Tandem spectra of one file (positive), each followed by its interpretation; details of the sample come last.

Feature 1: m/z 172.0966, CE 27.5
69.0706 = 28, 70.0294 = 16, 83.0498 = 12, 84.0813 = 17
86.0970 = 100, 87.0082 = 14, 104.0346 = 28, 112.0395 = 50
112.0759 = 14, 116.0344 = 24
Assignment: C8H14NO3+; most likely C8H13NO3 as [M+H]+. No structure assigned.

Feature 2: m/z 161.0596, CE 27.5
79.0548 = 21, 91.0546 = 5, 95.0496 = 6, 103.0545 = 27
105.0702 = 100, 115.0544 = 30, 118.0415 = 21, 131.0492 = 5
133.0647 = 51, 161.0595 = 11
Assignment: Ion formula C10H9O2+; adduct and structure open.
Candidates for C10H8O2 [M+H]+, with the chance of each: 9% Viburtinal, Cc1cocc2c(C=O)ccc1-2; 4% 3-methyl-1-benzofuran-7-carbaldehyde, Cc1coc2c(C=O)cccc12; 87% other

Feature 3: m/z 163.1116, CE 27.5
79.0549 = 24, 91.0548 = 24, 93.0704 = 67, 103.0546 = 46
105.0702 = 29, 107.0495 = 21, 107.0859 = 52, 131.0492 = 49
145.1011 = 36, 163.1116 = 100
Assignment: Ion formula C11H15O+; adduct and structure open.

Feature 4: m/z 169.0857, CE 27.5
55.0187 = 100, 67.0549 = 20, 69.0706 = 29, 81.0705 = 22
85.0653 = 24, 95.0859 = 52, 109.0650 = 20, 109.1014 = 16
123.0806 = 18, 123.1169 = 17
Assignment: Ion formula C9H13O3+; adduct and structure open.

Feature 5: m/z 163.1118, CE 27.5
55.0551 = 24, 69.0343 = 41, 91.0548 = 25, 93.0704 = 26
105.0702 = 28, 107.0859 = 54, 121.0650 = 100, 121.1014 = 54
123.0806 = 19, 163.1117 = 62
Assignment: Ion formula C11H15O+; adduct and structure open.

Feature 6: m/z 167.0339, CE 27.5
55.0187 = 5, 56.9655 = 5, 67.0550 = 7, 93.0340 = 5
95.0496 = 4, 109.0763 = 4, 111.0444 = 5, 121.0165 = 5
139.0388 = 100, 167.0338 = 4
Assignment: Ion formula C8H7O4+; adduct and structure open.

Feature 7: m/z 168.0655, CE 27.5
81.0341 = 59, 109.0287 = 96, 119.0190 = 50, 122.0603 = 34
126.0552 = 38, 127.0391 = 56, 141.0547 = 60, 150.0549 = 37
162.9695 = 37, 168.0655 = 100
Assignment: Ion formula C8H10NO3+; adduct and structure open.

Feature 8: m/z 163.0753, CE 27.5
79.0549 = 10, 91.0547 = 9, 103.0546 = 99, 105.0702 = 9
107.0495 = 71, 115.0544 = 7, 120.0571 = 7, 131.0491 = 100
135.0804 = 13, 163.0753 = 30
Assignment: Level 3: related to the [M+H-H2O]+ ion of Tropic acid, O=C(O)C(CO)c1ccccc1, with +CH2 (+14.0157 Da). Ion formula C10H11O2+. Reads as one more CH2 (methylated form or homolog). The formula is firmer than the structure. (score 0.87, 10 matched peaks).

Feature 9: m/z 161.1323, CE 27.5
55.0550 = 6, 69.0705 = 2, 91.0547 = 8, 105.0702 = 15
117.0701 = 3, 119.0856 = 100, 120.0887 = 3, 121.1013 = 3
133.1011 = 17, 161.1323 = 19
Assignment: Ion formula C12H17+; adduct and structure open.

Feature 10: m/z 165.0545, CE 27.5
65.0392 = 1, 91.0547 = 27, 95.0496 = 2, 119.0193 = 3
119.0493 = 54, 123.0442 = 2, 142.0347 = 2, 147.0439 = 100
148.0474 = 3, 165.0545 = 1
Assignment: C9H8O3, seen as [M+H]+. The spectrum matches p-coumaric acid, c1cc(O)ccc1C=CC(=O)O (MSI level 2). The spectrum does not separate it from 3-hydroxycinnamic acid (O=C(O)C=Cc1cccc(O)c1). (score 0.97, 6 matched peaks).

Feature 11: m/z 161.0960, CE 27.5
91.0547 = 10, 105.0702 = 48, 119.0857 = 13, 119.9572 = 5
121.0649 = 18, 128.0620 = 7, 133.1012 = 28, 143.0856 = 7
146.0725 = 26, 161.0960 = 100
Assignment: Ion formula C11H13O+; adduct and structure open.
Candidates, with the chance of each: 4% 2,8-dimethyl-3,4-dihydro-2H-chromen-4-ol, Cc1cccc2c1OC(C)CC2O as [M+H-H2O]+; 3% 2,6-dimethyl-2H-chromene, Cc1ccc2c(c1)C=CC(C)O2 as [M+H]+; 3% 2,7-dimethyl-2H-chromene, Cc1ccc2c(c1)OC(C)C=C2 as [M+H]+; 3% Cc1ccc2c(c1)C(O)C(C)CO2 as [M+H-H2O]+ (in silico); 87% other

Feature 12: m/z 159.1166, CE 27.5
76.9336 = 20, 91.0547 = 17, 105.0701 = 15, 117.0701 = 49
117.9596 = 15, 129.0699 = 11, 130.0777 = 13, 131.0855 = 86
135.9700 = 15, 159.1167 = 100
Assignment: Ion formula C12H15+; adduct and structure open.

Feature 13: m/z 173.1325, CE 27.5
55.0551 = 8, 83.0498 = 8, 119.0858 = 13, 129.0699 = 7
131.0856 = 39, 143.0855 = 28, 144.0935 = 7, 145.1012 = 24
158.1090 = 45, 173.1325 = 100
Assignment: Ion formula C13H17+; adduct and structure open.

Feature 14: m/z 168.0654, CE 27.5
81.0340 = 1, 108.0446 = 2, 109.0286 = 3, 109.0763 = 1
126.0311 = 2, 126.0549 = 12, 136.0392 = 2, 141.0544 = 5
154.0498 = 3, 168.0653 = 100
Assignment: C8H10NO3+; most likely C8H9NO3 as [M+H]+. No structure assigned.

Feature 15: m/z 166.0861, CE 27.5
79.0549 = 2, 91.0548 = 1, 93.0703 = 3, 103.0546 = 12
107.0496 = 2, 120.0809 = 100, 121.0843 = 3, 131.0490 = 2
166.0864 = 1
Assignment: Phenylalanine, C9H11NO2, [M+H]+, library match (level 2). SMILES NC(Cc1ccccc1)C(=O)O. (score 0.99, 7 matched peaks).

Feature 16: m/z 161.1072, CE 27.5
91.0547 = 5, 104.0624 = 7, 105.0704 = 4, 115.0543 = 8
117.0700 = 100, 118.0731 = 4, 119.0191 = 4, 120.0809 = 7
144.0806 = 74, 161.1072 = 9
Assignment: C10H13N2+; most likely C10H12N2 as [M+H]+. No structure assigned.

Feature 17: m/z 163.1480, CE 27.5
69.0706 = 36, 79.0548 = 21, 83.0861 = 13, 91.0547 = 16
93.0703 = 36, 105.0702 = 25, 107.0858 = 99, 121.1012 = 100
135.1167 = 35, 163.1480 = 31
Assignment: Ion formula C12H19+; adduct and structure open.

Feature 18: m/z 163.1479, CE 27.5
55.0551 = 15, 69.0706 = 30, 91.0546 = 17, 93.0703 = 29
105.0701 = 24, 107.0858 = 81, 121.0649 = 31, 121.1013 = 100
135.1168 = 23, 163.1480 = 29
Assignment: Ion formula C12H19+; adduct and structure open.

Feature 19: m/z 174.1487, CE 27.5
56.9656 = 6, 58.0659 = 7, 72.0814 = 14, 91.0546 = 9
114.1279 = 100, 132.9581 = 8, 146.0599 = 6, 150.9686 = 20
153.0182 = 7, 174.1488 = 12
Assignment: C9H20NO2+; most likely C9H19NO2 as [M+H]+. No structure assigned.
Candidates for C9H19NO2 [M+H]+, with the chance of each: 14% Imagabalin, CCCC(C)CC(N)CC(=O)O; 4% methyl 2-(ethylamino)-4-methylpentanoate, CCNC(CC(C)C)C(=O)OC; 82% other

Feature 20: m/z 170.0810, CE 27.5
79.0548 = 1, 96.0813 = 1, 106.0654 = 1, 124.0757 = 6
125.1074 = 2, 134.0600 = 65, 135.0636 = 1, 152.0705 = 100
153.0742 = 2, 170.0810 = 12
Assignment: pyridoxine, C8H11NO3, [M+H]+, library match (level 2). SMILES OCc1cnc(C)c(O)c1CO. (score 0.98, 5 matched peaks).

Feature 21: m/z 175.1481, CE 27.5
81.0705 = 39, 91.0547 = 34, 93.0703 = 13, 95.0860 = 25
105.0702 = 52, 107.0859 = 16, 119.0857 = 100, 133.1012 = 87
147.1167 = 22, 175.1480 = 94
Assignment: Ion formula C13H19+; adduct and structure open.
Candidates for C13H20O [M+H-H2O]+, with the chance of each: 12% 2,5,5-trimethyl-1,3,6,7-tetrahydronaphthalen-2-ol, CC1(O)CC=C2C(=CCCC2(C)C)C1; 3% CC1=CC2=CC(O)CC(C)(C)C2CC1 (in silico); 85% other

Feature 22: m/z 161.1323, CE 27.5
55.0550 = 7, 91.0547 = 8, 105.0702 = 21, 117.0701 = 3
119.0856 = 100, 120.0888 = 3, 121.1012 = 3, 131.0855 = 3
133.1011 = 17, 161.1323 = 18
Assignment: Ion formula C12H17+; adduct and structure open.

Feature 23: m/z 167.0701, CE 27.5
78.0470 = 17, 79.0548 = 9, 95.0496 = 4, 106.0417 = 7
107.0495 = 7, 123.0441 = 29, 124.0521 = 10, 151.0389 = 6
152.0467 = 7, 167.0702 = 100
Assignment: Ion formula C9H11O3+; adduct and structure open.
Candidates for C9H12O4 [M+H-H2O]+, with the chance of each: 29% COc1cc(CO)cc(OC)c1O; 71% other

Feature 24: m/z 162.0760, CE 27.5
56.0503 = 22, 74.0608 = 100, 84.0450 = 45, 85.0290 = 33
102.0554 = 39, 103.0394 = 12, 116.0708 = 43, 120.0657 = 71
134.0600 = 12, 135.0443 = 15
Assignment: C6H12NO4+; most likely C6H11NO4 as [M+H]+. No structure assigned.

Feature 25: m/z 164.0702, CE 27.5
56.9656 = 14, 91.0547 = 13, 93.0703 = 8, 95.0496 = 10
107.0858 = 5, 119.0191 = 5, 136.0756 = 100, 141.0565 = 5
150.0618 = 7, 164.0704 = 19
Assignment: Ion formula C9H10NO2+; adduct and structure open.
Candidates for C9H11NO3 [M+H-H2O]+, with the chance of each: 15% Tyrosine, NC(Cc1ccc(O)cc1)C(=O)O; 5% 2-(2-imino-6-oxocyclohexylidene)propanoic acid, CC(C(=O)O)=C1C(=N)CCCC1=O; 4% CC(=O)c1c(CO)cnc(C)c1O; 3% 3-Hydroxyphenylalanine, NC(Cc1cccc(O)c1)C(=O)O; 73% other

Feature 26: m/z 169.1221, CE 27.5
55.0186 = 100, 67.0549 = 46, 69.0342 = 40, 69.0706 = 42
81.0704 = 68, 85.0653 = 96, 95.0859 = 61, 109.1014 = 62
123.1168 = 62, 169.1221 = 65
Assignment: Ion formula C10H17O2+; adduct and structure open.

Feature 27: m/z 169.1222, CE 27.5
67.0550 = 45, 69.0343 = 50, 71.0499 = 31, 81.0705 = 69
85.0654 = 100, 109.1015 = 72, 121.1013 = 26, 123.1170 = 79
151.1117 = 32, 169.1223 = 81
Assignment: Ion formula C10H17O2+; adduct and structure open.

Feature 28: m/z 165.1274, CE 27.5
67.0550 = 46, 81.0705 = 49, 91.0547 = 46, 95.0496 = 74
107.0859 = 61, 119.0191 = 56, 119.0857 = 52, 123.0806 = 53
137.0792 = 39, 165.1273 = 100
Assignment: Ion formula C11H17O+; adduct and structure open.

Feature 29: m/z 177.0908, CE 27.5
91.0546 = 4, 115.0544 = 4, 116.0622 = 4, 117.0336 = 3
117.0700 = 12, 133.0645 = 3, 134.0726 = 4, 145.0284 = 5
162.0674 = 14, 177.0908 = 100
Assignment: Ion formula C11H13O2+; adduct and structure open.

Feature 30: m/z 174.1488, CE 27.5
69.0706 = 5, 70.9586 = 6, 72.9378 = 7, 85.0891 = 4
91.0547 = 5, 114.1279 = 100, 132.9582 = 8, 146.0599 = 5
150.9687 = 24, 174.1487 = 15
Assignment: C9H20NO2+; most likely C9H19NO2 as [M+H]+. No structure assigned.
Candidates for C9H19NO2 [M+H]+, with the chance of each: 14% Imagabalin, CCCC(C)CC(N)CC(=O)O; 4% methyl 2-(ethylamino)-4-methylpentanoate, CCNC(CC(C)C)C(=O)OC; 82% other

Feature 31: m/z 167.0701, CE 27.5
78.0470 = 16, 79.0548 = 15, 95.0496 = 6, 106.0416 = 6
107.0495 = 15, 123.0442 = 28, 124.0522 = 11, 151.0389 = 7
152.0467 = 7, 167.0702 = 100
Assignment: Ion formula C9H11O3+; adduct and structure open.
Candidates for C9H12O4 [M+H-H2O]+, with the chance of each: 29% COc1cc(CO)cc(OC)c1O; 71% other

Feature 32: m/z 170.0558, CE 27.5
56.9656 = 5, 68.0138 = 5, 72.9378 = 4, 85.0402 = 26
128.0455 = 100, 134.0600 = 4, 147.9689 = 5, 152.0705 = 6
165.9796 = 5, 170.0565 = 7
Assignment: C6H8N3O3+; most likely C6H7N3O3 as [M+H]+. No structure assigned.
Candidates for C6H7N3O3 [M+H]+, with the chance of each: 18% N-(2,4-dioxo-1H-pyrimidin-6-yl)acetamide, CC(=O)Nc1cc(=O)[nH]c(=O)[nH]1; 82% other

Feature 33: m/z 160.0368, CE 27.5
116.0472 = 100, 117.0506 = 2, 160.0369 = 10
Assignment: C7H7NNaO2+; most likely C7H7NO2 as [M+Na]+. No structure assigned.
Candidates for C7H7NO2 [M+Na]+, with the chance of each: 19% 2-Pyridylacetic acid, O=C(O)Cc1ccccn1; 3% 6-methylpyridine-2-carboxylic acid, Cc1cccc(C(=O)O)n1; 78% other

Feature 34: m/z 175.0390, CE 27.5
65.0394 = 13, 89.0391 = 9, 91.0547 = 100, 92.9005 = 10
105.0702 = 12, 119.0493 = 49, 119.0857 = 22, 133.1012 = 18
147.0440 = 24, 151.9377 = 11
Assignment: Ion formula C10H7O3+; adduct and structure open.

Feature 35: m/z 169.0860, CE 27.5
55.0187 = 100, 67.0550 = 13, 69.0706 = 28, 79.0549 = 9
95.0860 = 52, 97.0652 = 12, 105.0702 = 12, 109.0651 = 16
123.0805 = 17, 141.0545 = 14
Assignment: Ion formula C9H13O3+; adduct and structure open.

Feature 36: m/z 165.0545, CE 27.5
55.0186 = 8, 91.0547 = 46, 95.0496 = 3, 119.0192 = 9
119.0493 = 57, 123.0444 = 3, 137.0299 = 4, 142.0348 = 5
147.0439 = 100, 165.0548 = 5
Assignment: C9H8O3, seen as [M+H]+. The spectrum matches p-coumaric acid, O=C(O)C=Cc1ccc(O)cc1 (MSI level 2). Could also be 3-hydroxycinnamic acid (O=C(O)C=Cc1cccc(O)c1). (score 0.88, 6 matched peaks).

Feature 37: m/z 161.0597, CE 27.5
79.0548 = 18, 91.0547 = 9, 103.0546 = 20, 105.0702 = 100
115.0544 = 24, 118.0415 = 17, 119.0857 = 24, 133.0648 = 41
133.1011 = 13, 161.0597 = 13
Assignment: Ion formula C10H9O2+; adduct and structure open.

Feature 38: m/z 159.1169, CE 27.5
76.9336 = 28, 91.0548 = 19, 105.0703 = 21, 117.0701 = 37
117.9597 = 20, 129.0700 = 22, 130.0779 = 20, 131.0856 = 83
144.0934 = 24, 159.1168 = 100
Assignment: Ion formula C12H15+; adduct and structure open.
